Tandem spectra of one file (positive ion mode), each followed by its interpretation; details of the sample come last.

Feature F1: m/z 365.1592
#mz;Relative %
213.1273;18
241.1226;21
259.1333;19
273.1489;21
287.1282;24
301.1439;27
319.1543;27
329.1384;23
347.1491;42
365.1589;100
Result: C19H25O7+; most likely C19H24O7 as [M+H]+. No structure assigned. Estimated probability 0.89. Elutes at 361 s.
Fragment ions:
- 365.1589: C19H25O7+ (precursor)
- 347.1491: C19H23O6+ (loss of H2O)
- 329.1384: C19H21O5+ (loss of 2 H2O)
- 319.1543: C18H23O5+ (loss of CH2O2)
- 301.1439: C18H21O4+ (loss of CH2O2 + H2O)
- 287.1282: C17H19O4+ (loss of C2H6O3)
- 273.1489: C17H21O3+ (loss of C2H4O4)
- 259.1333: C16H19O3+ (loss of C3H6O4)
- 241.1226: C16H17O2+ (loss of C3H8O5)
- 213.1273: C15H17O+ (loss of C4H8O6)

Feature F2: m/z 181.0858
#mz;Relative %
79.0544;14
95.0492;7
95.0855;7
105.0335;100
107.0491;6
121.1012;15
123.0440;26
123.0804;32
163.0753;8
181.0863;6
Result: C10H13O3+; most likely C10H12O3 as [M+H]+. No structure assigned. Estimated probability 0.97. Elutes at 370 s.
Fragment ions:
- 181.0863: C10H13O3+ (precursor)
- 163.0753: C10H11O2+ (loss of H2O)
- 123.0804: C8H11O+ (loss of C2H2O2)
- 123.0440: C7H7O2+ (loss of C3H6O)
- 107.0491: C7H7O+ (loss of C3H6O2)
- 105.0335: C7H5O+ (loss of C3H8O2)
- 95.0855: C7H11+ (loss of C3H2O3)
- 95.0492: C6H7O+ (loss of C4H6O2)
- 79.0544: C6H7+ (loss of C4H6O3)

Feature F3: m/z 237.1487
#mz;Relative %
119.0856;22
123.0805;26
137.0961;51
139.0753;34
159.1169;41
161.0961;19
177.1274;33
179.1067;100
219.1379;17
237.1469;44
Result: C14H21O3+; most likely C14H20O3 as [M+H]+. No structure assigned. Estimated probability 0.86. Elutes at 368 s.
Fragment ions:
- 237.1469: C14H21O3+ (precursor)
- 219.1379: C14H19O2+ (loss of H2O)
- 179.1067: C11H15O2+ (loss of C3H6O)
- 177.1274: C12H17O+ (loss of C2H4O2)
- 161.0961: C11H13O+ (loss of C3H8O2)
- 159.1169: C12H15+ (loss of C2H6O3)
- 139.0753: C8H11O2+ (loss of C6H10O)
- 137.0961: C9H13O+ (loss of C5H8O2)
- 123.0805: C8H11O+ (loss of C6H10O2)
- 119.0856: C9H11+ (loss of C5H10O3)
Structure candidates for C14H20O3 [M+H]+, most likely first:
- CC(=O)C=C(C)C12OOC(C=C1C)CC2(C)C, p=0.39
- CC(=O)C=C(C)C12OC1(C)C1OC1CC2(C)C, p=0.07
- CC(=O)C=CC12OC1(C)C1(CCC2(C)C)CO1, p=0.05
- other, p=0.49

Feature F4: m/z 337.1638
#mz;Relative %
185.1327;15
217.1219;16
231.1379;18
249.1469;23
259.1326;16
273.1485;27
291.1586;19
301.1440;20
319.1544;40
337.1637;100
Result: C18H25O6+; most likely C18H24O6 as [M+H]+. No structure assigned. Estimated probability 0.94. Elutes at 359 s.
Fragment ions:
- 337.1637: C18H25O6+ (precursor)
- 319.1544: C18H23O5+ (loss of H2O)
- 301.1440: C18H21O4+ (loss of 2 H2O)
- 291.1586: C17H23O4+ (loss of CH2O2)
- 273.1485: C17H21O3+ (loss of CH2O2 + H2O)
- 259.1326: C16H19O3+ (loss of C2H6O3)
- 231.1379: C15H19O2+ (loss of C3H6O4)
- 217.1219: C14H17O2+ (loss of C4H8O4)
- 185.1327: C14H17+ (loss of C4H8O6)

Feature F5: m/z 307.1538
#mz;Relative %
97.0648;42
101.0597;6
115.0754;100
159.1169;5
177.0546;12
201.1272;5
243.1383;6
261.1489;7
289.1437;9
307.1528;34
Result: Composition C17H23O5+; not identified further. Estimated probability 1.00. Elutes at 367 s.
Fragment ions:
- 307.1528: C17H23O5+ (precursor)
- 289.1437: C17H21O4+ (loss of H2O)
- 261.1489: C16H21O3+ (loss of CH2O2)
- 243.1383: C16H19O2+ (loss of CH2O2 + H2O)
- 201.1272: C14H17O+ (loss of C3H6O4)
- 177.0546: C10H9O3+ (loss of C7H14O2)
- 159.1169: C12H15+ (loss of C5H8O5)
- 115.0754: C6H11O2+ (loss of C11H12O3)
- 101.0597: C5H9O2+
- 97.0648: C6H9O+

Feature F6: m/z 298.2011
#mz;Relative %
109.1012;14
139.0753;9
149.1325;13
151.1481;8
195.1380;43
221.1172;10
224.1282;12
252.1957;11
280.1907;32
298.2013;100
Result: Composition C16H28NO4+; not identified further. Estimated probability 0.97. Elutes at 408 s.
Fragment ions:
- 298.2013: C16H28NO4+ (precursor)
- 280.1907: C16H26NO3+ (loss of H2O)
- 252.1957: C15H26NO2+ (loss of CH2O2)
- 224.1282: C12H18NO3+ (loss of C4H10O)
- 221.1172: C13H17O3+ (loss of C3H11NO)
- 195.1380: C12H19O2+ (loss of C4H9NO2)
- 151.1481: C11H19+ (loss of C5H9NO4)
- 149.1325: C11H17+ (loss of C5H11NO4)
- 139.0753: C8H11O2+ (loss of C8H17NO2)
- 109.1012: C8H13+ (loss of C8H15NO4)

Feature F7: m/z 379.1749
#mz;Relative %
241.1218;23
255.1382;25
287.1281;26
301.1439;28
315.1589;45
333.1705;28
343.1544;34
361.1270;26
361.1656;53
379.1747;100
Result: C20H27O7+; most likely C20H26O7 as [M+H]+. No structure assigned. Estimated probability 0.92. Elutes at 358 s.
Fragment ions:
- 379.1747: C20H27O7+ (precursor)
- 361.1656: C20H25O6+ (loss of H2O)
- 343.1544: C20H23O5+ (loss of 2 H2O)
- 333.1705: C19H25O5+ (loss of CH2O2)
- 315.1589: C19H23O4+ (loss of CH2O2 + H2O)
- 301.1439: C18H21O4+ (loss of C2H6O3)
- 287.1281: C17H19O4+ (loss of C3H8O3)
- 255.1382: C17H19O2+ (loss of C3H8O5)
- 241.1218: C16H17O2+ (loss of C4H10O5)

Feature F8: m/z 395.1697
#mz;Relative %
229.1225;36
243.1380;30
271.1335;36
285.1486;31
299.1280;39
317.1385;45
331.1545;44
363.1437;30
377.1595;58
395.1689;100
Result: C20H27O8+; most likely C20H26O8 as [M+H]+. No structure assigned. Estimated probability 0.97. Elutes at 393 s.
Fragment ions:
- 395.1689: C20H27O8+ (precursor)
- 377.1595: C20H25O7+ (loss of H2O)
- 363.1437: C19H23O7+ (loss of CH4O)
- 331.1545: C19H23O5+ (loss of CH2O2 + H2O)
- 317.1385: C18H21O5+ (loss of C2H6O3)
- 299.1280: C18H19O4+ (loss of C2H8O4)
- 285.1486: C18H21O3+ (loss of C2H6O5)
- 271.1335: C17H19O3+ (loss of C3H8O5)
- 243.1380: C16H19O2+ (loss of C4H8O6)
- 229.1225: C15H17O2+ (loss of C5H10O6)

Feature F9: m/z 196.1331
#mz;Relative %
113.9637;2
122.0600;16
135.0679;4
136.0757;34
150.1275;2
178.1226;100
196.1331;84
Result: Composition C11H18NO2+; not identified further. Estimated probability 1.00. Elutes at 384 s.
Fragment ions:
- 196.1331: C11H18NO2+ (precursor)
- 178.1226: C11H16NO+ (loss of H2O)
- 136.0757: C8H10NO+ (loss of C3H8O)
- 122.0600: C7H8NO+ (loss of C4H10O)

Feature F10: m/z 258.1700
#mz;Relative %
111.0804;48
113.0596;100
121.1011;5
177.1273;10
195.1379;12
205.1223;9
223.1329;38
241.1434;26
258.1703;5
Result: Composition C13H24NO4+; not identified further. Class: Lactones. Estimated probability 1.00. Elutes at 384 s.
Fragment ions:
- 258.1703: C13H24NO4+ (precursor)
- 241.1434: C13H21O4+ (loss of NH3)
- 223.1329: C13H19O3+ (loss of H2O + NH3)
- 205.1223: C13H17O2+ (loss of 2 H2O + NH3)
- 195.1379: C12H19O2+ (loss of CH5NO2)
- 177.1273: C12H17O+ (loss of CH7NO3)
- 121.1011: C9H13+ (loss of C4H11NO4)
- 113.0596: C6H9O2+ (loss of C7H15NO2)
- 111.0804: C7H11O+ (loss of C6H13NO3)

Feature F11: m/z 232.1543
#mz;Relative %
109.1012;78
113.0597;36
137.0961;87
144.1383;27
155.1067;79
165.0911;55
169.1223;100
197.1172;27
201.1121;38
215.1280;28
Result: Composition C11H22NO4+; not identified further. Estimated probability 1.00. Elutes at 393 s.
Fragment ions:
- 215.1280: C11H19O4+ (loss of NH3)
- 201.1121: C10H17O4+ (loss of CH5N)
- 197.1172: C11H17O3+ (loss of H2O + NH3)
- 169.1223: C10H17O2+ (loss of CH5NO2)
- 165.0911: C10H13O2+ (loss of CH9NO2)
- 155.1067: C9H15O2+ (loss of C2H7NO2)
- 137.0961: C9H13O+ (loss of C2H9NO3)
- 113.0597: C6H9O2+ (loss of C5H13NO2)
- 109.1012: C8H13+ (loss of C3H9NO4)

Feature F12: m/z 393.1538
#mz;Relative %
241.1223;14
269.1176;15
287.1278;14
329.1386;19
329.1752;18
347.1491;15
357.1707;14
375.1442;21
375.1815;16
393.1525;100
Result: Composition C20H25O8+; not identified further. Estimated probability 1.00. Elutes at 358 s.
Fragment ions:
- 393.1525: C20H25O8+ (precursor)
- 375.1442: C20H23O7+ (loss of H2O)
- 347.1491: C19H23O6+ (loss of CH2O2)
- 329.1386: C19H21O5+ (loss of CH2O2 + H2O)
- 287.1278: C17H19O4+ (loss of C3H6O4)
- 269.1176: C17H17O3+ (loss of C3H8O5)
- 241.1223: C16H17O2+ (loss of C4H8O6)

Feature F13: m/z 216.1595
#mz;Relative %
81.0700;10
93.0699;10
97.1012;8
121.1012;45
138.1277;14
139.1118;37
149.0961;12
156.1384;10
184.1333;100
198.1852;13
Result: C11H22NO3+; most likely C11H21NO3 as [M+H]+. No structure assigned. Class: Fatty Acyls. Estimated probability 1.00. Elutes at 393 s.
Fragment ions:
- 184.1333: C10H18NO2+ (loss of CH4O)
- 156.1384: C9H18NO+ (loss of C2H4O2)
- 149.0961: C10H13O+ (loss of CH9NO2)
- 139.1118: C9H15O+ (loss of C2H7NO2)
- 138.1277: C9H16N+ (loss of C2H6O3)
- 121.1012: C9H13+ (loss of C2H9NO3)
- 97.1012: C7H13+ (loss of C4H9NO3)
- 93.0699: C7H9+ (loss of C4H13NO3)
- 81.0700: C6H9+ (loss of C5H13NO3)

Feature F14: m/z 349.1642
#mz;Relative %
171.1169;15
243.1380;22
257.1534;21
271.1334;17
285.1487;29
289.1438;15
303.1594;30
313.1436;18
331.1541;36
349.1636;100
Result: Composition C19H25O6+; not identified further. Estimated probability 1.00. Elutes at 390 s.
Fragment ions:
- 349.1636: C19H25O6+ (precursor)
- 331.1541: C19H23O5+ (loss of H2O)
- 313.1436: C19H21O4+ (loss of 2 H2O)
- 303.1594: C18H23O4+ (loss of CH2O2)
- 289.1438: C17H21O4+ (loss of C2H4O2)
- 285.1487: C18H21O3+ (loss of CH2O2 + H2O)
- 271.1334: C17H19O3+ (loss of C2H6O3)
- 257.1534: C17H21O2+ (loss of C2H4O4)
- 243.1380: C16H19O2+ (loss of C3H6O4)
- 171.1169: C13H15+ (loss of C6H10O6)

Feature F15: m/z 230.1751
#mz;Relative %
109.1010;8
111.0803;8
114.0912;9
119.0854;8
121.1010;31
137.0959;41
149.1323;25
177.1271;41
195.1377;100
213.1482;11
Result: Composition C12H24NO3+; not identified further. Class: Lactones. Estimated probability 1.00. Elutes at 405 s.
Fragment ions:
- 213.1482: C12H21O3+ (loss of NH3)
- 195.1377: C12H19O2+ (loss of H2O + NH3)
- 177.1271: C12H17O+ (loss of 2 H2O + NH3)
- 149.1323: C11H17+ (loss of CH7NO3)
- 137.0959: C9H13O+ (loss of C3H11NO2)
- 121.1010: C9H13+ (loss of C3H11NO3)
- 119.0854: C9H11+ (loss of C3H13NO3)
- 111.0803: C7H11O+ (loss of C5H13NO2)
- 109.1010: C8H13+ (loss of C4H11NO3)

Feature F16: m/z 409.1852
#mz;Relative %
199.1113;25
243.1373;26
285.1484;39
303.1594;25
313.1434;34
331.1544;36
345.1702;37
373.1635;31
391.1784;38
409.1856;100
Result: C21H29O8+; most likely C21H28O8 as [M+H]+. No structure assigned. Estimated probability 0.94. Elutes at 377 s.
Fragment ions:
- 409.1856: C21H29O8+ (precursor)
- 373.1635: C21H25O6+ (loss of 2 H2O)
- 345.1702: C20H25O5+ (loss of CH2O2 + H2O)
- 331.1544: C19H23O5+ (loss of C2H6O3)
- 313.1434: C19H21O4+ (loss of C2H8O4)
- 303.1594: C18H23O4+ (loss of C3H6O4)
- 285.1484: C18H21O3+ (loss of C3H8O5)
- 243.1373: C16H19O2+ (loss of C5H10O6)
- 199.1113: C14H15O+

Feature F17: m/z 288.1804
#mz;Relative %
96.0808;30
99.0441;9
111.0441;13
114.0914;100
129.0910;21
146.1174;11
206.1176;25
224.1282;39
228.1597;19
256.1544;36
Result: Composition C14H26NO5+; not identified further. Class: Fatty Acyls. Estimated probability 1.00. Elutes at 371 s.
Fragment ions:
- 256.1544: C13H22NO4+ (loss of CH4O)
- 228.1597: C12H22NO3+ (loss of C2H4O2)
- 224.1282: C12H18NO3+ (loss of C2H8O2)
- 206.1176: C12H16NO2+ (loss of C2H10O3)
- 146.1174: C7H16NO2+ (loss of C7H10O3)
- 129.0910: C7H13O2+ (loss of C7H13NO3)
- 114.0914: C6H12NO+ (loss of C8H14O4)
- 111.0441: C6H7O2+ (loss of C8H19NO3)
- 99.0441: C5H7O2+ (loss of C9H19NO3)
- 96.0808: C6H10N+ (loss of C8H16O5)

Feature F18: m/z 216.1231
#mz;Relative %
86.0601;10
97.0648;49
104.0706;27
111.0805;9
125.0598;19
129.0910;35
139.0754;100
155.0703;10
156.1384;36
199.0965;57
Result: Composition C10H18NO4+; not identified further. Estimated probability 1.00. Elutes at 381 s.
Fragment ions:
- 199.0965: C10H15O4+ (loss of NH3)
- 155.0703: C8H11O3+ (loss of C2H7NO)
- 139.0754: C8H11O2+ (loss of C2H7NO2)
- 129.0910: C7H13O2+ (loss of C3H5NO2)
- 125.0598: C7H9O2+ (loss of C3H9NO2)
- 111.0805: C7H11O+ (loss of C3H7NO3)
- 97.0648: C6H9O+ (loss of C4H9NO3)

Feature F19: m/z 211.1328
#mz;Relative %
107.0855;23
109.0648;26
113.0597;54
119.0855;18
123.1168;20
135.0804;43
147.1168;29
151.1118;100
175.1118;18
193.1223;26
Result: Composition C12H19O3+; not identified further. Estimated probability 1.00. Elutes at 382 s.
Fragment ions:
- 193.1223: C12H17O2+ (loss of H2O)
- 175.1118: C12H15O+ (loss of 2 H2O)
- 151.1118: C10H15O+ (loss of C2H4O2)
- 147.1168: C11H15+ (loss of CH2O2 + H2O)
- 135.0804: C9H11O+ (loss of C3H8O2)
- 123.1168: C9H15+ (loss of C3H4O3)
- 119.0855: C9H11+ (loss of C3H8O3)
- 113.0597: C6H9O2+ (loss of C6H10O)
- 109.0648: C7H9O+ (loss of C5H10O2)
- 107.0855: C8H11+ (loss of C4H8O3)

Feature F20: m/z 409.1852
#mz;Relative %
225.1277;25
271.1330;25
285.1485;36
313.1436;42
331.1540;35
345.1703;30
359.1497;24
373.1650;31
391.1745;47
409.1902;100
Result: No confident match or formula. Elutes at 407 s.

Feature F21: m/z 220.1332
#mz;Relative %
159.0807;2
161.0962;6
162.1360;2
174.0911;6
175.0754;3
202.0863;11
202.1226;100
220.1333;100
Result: C13H18NO2+; most likely C13H17NO2 as [M+H]+. No structure assigned. Estimated probability 0.90. Elutes at 393 s.
Fragment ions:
- 220.1333: C13H18NO2+ (precursor)
- 202.1226: C13H16NO+ (loss of H2O)
- 174.0911: C11H12NO+ (loss of C2H6O)
- 161.0962: C11H13O+ (loss of C2H5NO)
Structure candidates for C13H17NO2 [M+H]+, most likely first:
- N-[4-(2-methylpropyl)phenyl]-2-oxopropanamide, CC(=O)C(=O)Nc1ccc(CC(C)C)cc1, p=0.13
- other, p=0.87

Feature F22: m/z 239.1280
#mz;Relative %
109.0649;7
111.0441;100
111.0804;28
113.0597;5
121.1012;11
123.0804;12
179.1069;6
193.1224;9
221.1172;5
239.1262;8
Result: Composition C13H19O4+; not identified further. Estimated probability 1.00. Elutes at 362 s.
Fragment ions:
- 239.1262: C13H19O4+ (precursor)
- 221.1172: C13H17O3+ (loss of H2O)
- 193.1224: C12H17O2+ (loss of CH2O2)
- 179.1069: C11H15O2+ (loss of C2H4O2)
- 123.0804: C8H11O+ (loss of C5H8O3)
- 121.1012: C9H13+ (loss of C4H6O4)
- 113.0597: C6H9O2+ (loss of C7H10O2)
- 111.0804: C7H11O+ (loss of C6H8O3)
- 111.0441: C6H7O2+ (loss of C7H12O2)
- 109.0649: C7H9O+ (loss of C6H10O3)

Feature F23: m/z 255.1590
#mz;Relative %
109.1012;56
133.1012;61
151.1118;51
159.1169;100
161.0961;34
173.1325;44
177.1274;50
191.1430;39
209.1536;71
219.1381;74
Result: C14H23O4+; most likely C14H22O4 as [M+H]+. No structure assigned. Estimated probability 0.86. Elutes at 375 s.
Fragment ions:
- 219.1381: C14H19O2+ (loss of 2 H2O)
- 209.1536: C13H21O2+ (loss of CH2O2)
- 191.1430: C13H19O+ (loss of CH2O2 + H2O)
- 177.1274: C12H17O+ (loss of C2H6O3)
- 173.1325: C13H17+ (loss of CH6O4)
- 161.0961: C11H13O+ (loss of C3H10O3)
- 159.1169: C12H15+ (loss of C2H8O4)
- 151.1118: C10H15O+ (loss of C4H8O3)
- 133.1012: C10H13+ (loss of C4H10O4)
- 109.1012: C8H13+ (loss of C6H10O4)
Structure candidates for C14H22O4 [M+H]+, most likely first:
- CC1CCC2C(C)OC3OC4(C)CCC1C32OO4, p=0.11
- other, p=0.89

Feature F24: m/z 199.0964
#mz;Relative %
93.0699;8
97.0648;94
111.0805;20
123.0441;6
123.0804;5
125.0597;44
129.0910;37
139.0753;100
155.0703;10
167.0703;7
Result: Composition C10H15O4+; not identified further. Estimated probability 1.00. May be an in-source fragment of F18. Elutes at 379 s.
Fragment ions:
- 167.0703: C9H11O3+ (loss of CH4O)
- 155.0703: C8H11O3+ (loss of C2H4O)
- 139.0753: C8H11O2+ (loss of C2H4O2)
- 129.0910: C7H13O2+ (loss of C3H2O2)
- 125.0597: C7H9O2+ (loss of C3H6O2)
- 123.0804: C8H11O+ (loss of C2H4O3)
- 123.0441: C7H7O2+ (loss of C3H8O2)
- 111.0805: C7H11O+ (loss of C3H4O3)
- 97.0648: C6H9O+ (loss of C4H6O3)
- 93.0699: C7H9+ (loss of C3H6O4)

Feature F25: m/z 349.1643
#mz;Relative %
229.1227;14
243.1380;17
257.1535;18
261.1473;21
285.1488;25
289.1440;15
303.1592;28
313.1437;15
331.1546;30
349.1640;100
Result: Composition C19H25O6+; not identified further. Estimated probability 1.00. Elutes at 366 s.
Fragment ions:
- 349.1640: C19H25O6+ (precursor)
- 331.1546: C19H23O5+ (loss of H2O)
- 313.1437: C19H21O4+ (loss of 2 H2O)
- 303.1592: C18H23O4+ (loss of CH2O2)
- 289.1440: C17H21O4+ (loss of C2H4O2)
- 285.1488: C18H21O3+ (loss of CH2O2 + H2O)
- 257.1535: C17H21O2+ (loss of C2H4O4)
- 243.1380: C16H19O2+ (loss of C3H6O4)
- 229.1227: C15H17O2+ (loss of C4H8O4)

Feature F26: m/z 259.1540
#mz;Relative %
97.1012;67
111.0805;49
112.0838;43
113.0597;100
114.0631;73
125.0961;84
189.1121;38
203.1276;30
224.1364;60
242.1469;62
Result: Composition C13H23O5+; not identified further. Estimated probability 1.00. Elutes at 388 s.
Fragment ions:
- 203.1276: C10H19O4+ (loss of C3H4O)
- 189.1121: C9H17O4+ (loss of C4H6O)
- 125.0961: C8H13O+ (loss of C5H10O4)
- 113.0597: C6H9O2+ (loss of C7H14O3)
- 111.0805: C7H11O+ (loss of C6H12O4)
- 97.1012: C7H13+ (loss of C6H10O5)

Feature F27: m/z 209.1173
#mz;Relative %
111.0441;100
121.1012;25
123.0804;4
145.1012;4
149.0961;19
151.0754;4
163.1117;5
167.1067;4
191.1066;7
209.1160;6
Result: Composition C12H17O3+; not identified further. Estimated probability 1.00. Elutes at 360 s.
Fragment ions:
- 209.1160: C12H17O3+ (precursor)
- 191.1066: C12H15O2+ (loss of H2O)
- 167.1067: C10H15O2+ (loss of C2H2O)
- 163.1117: C11H15O+ (loss of CH2O2)
- 151.0754: C9H11O2+ (loss of C3H6O)
- 149.0961: C10H13O+ (loss of C2H4O2)
- 145.1012: C11H13+ (loss of CH2O2 + H2O)
- 121.1012: C9H13+ (loss of C3H4O3)
- 111.0441: C6H7O2+ (loss of C6H10O)

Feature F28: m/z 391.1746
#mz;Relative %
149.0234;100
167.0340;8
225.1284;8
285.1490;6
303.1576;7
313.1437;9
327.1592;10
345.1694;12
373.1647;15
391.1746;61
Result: C21H27O7+; most likely C21H26O7 as [M+H]+. No structure assigned. Estimated probability 0.76. Elutes at 390 s.
Fragment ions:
- 391.1746: C21H27O7+ (precursor)
- 373.1647: C21H25O6+ (loss of H2O)
- 345.1694: C20H25O5+ (loss of CH2O2)
- 327.1592: C20H23O4+ (loss of CH2O2 + H2O)
- 313.1437: C19H21O4+ (loss of C2H6O3)
- 285.1490: C18H21O3+ (loss of C3H6O4)
- 167.0340: C8H7O4+
- 149.0234: C8H5O3+
Structure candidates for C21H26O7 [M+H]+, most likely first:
- Salvinorin B, COC(=O)C1CC(O)C(=O)C2C1(C)CCC1C(=O)OC(c3ccoc3)CC12C, p=0.24
- C=C1CC23CC1(O)CCC2C12C=COC(O1)C(C)(C(=O)OC)C2C3C(=O)OC, p=0.10
- CCOC(=O)C1CC(O)CC2C1C1CC3(OC(c4ccoc4)CC23C)C(=O)O1, p=0.06
- other, p=0.60

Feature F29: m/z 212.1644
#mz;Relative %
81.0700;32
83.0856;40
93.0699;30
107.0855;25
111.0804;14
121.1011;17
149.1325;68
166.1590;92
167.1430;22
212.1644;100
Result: Composition C12H22NO2+; not identified further. Estimated probability 1.00. Elutes at 398 s.
Fragment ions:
- 212.1644: C12H22NO2+ (precursor)
- 167.1430: C11H19O+ (loss of CH3NO)
- 166.1590: C11H20N+ (loss of CH2O2)
- 149.1325: C11H17+ (loss of CH5NO2)
- 121.1011: C9H13+ (loss of C3H9NO2)
- 111.0804: C7H11O+ (loss of C5H11NO)
- 107.0855: C8H11+ (loss of C4H11NO2)
- 93.0699: C7H9+ (loss of C5H13NO2)
- 83.0856: C6H11+ (loss of C6H11NO2)
- 81.0700: C6H9+ (loss of C6H13NO2)

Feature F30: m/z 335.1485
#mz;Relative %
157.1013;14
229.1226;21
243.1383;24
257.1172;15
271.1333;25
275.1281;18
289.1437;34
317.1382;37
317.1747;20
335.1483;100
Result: Composition C18H23O6+; not identified further. Estimated probability 1.00. Elutes at 370 s.
Fragment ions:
- 335.1483: C18H23O6+ (precursor)
- 317.1382: C18H21O5+ (loss of H2O)
- 289.1437: C17H21O4+ (loss of CH2O2)
- 275.1281: C16H19O4+ (loss of C2H4O2)
- 271.1333: C17H19O3+ (loss of CH2O2 + H2O)
- 257.1172: C16H17O3+ (loss of C2H6O3)
- 243.1383: C16H19O2+ (loss of C2H4O4)
- 229.1226: C15H17O2+ (loss of C3H6O4)
- 157.1013: C12H13+ (loss of C6H10O6)

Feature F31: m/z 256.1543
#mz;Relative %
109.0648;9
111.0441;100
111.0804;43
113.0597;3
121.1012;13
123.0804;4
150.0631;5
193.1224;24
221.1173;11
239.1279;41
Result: C13H22NO4+; most likely C13H18O4 as [M+NH4]+. No structure assigned. Estimated probability 0.98. Elutes at 364 s.
Fragment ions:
- 239.1279: C13H19O4+ (loss of NH3)
- 221.1173: C13H17O3+ (loss of H2O + NH3)
- 193.1224: C12H17O2+ (loss of CH5NO2)
- 121.1012: C9H13+ (loss of C4H9NO4)
- 111.0804: C7H11O+ (loss of C6H11NO3)
- 111.0441: C6H7O2+ (loss of C7H15NO2)
- 109.0648: C7H9O+ (loss of C6H13NO3)

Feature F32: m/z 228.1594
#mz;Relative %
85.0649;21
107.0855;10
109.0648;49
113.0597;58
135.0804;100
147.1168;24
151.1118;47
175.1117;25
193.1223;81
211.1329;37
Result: Composition C12H22NO3+; not identified further. Estimated probability 1.00. Elutes at 385 s.
Fragment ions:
- 211.1329: C12H19O3+ (loss of NH3)
- 193.1223: C12H17O2+ (loss of H2O + NH3)
- 175.1117: C12H15O+ (loss of 2 H2O + NH3)
- 151.1118: C10H15O+ (loss of C2H7NO2)
- 147.1168: C11H15+ (loss of CH7NO3)
- 135.0804: C9H11O+ (loss of C3H11NO2)
- 113.0597: C6H9O2+ (loss of C6H13NO)
- 109.0648: C7H9O+ (loss of C5H13NO2)
- 107.0855: C8H11+ (loss of C4H11NO3)
- 85.0649: C5H9O+ (loss of C7H13NO2)

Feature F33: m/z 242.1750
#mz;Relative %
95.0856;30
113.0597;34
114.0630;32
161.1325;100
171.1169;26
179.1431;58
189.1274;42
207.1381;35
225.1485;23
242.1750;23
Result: Composition C13H24NO3+; not identified further. Estimated probability 0.99. Elutes at 389 s.
Fragment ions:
- 242.1750: C13H24NO3+ (precursor)
- 225.1485: C13H21O3+ (loss of NH3)
- 207.1381: C13H19O2+ (loss of H2O + NH3)
- 189.1274: C13H17O+ (loss of 2 H2O + NH3)
- 179.1431: C12H19O+ (loss of CH5NO2)
- 171.1169: C13H15+ (loss of H9NO3)
- 161.1325: C12H17+ (loss of CH7NO3)
- 113.0597: C6H9O2+ (loss of C7H15NO)
- 95.0856: C7H11+ (loss of C6H13NO3)

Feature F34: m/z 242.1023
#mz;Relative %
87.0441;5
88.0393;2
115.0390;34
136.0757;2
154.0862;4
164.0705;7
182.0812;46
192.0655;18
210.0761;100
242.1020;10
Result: Composition C11H16NO5+; not identified further. Estimated probability 1.00. Elutes at 401 s.
Fragment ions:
- 242.1020: C11H16NO5+ (precursor)
- 210.0761: C10H12NO4+ (loss of CH4O)
- 192.0655: C10H10NO3+ (loss of CH6O2)
- 182.0812: C9H12NO3+ (loss of C2H4O2)
- 164.0705: C9H10NO2+ (loss of C2H6O3)
- 115.0390: C5H7O3+ (loss of C6H9NO2)
- 87.0441: C4H7O2+ (loss of C7H9NO3)

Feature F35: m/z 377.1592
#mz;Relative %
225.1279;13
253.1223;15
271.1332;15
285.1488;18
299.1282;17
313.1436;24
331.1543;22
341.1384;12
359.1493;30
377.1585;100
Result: Composition C20H25O7+; not identified further. Estimated probability 1.00. Elutes at 361 s.
Fragment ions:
- 377.1585: C20H25O7+ (precursor)
- 359.1493: C20H23O6+ (loss of H2O)
- 341.1384: C20H21O5+ (loss of 2 H2O)
- 331.1543: C19H23O5+ (loss of CH2O2)
- 313.1436: C19H21O4+ (loss of CH2O2 + H2O)
- 299.1282: C18H19O4+ (loss of C2H6O3)
- 285.1488: C18H21O3+ (loss of C2H4O4)
- 271.1332: C17H19O3+ (loss of C3H6O4)
- 253.1223: C17H17O2+ (loss of C3H8O5)
- 225.1279: C16H17O+ (loss of C4H8O6)

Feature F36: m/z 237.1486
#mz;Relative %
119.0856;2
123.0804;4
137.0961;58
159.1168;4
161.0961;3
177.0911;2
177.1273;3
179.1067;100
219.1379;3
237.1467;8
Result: Composition C14H21O3+; not identified further. Estimated probability 1.00. Elutes at 389 s.
Fragment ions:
- 237.1467: C14H21O3+ (precursor)
- 179.1067: C11H15O2+ (loss of C3H6O)
- 137.0961: C9H13O+ (loss of C5H8O2)

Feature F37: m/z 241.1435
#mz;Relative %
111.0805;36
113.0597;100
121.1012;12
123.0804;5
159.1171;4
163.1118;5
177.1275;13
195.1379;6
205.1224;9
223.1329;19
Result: Composition C13H21O4+; not identified further. Estimated probability 0.98. Elutes at 388 s.
Fragment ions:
- 223.1329: C13H19O3+ (loss of H2O)
- 205.1224: C13H17O2+ (loss of 2 H2O)
- 195.1379: C12H19O2+ (loss of CH2O2)
- 177.1275: C12H17O+ (loss of CH2O2 + H2O)
- 163.1118: C11H15O+ (loss of C2H6O3)
- 123.0804: C8H11O+ (loss of C5H10O3)
- 121.1012: C9H13+ (loss of C4H8O4)
- 113.0597: C6H9O2+ (loss of C7H12O2)
- 111.0805: C7H11O+ (loss of C6H10O3)

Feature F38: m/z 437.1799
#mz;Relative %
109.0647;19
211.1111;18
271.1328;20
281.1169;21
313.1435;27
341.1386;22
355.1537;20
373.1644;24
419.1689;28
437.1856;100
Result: Unassigned. Elutes at 367 s.

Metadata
Source given for the study: environmental samples
Instrument: Q Exactive
Material: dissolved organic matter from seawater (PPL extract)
Extract: solid phase extraction (PPL), methanol
Method: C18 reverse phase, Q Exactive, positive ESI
Project: Lab ETNP 2017 and 2018
Tags: DOM, marine metabolomes
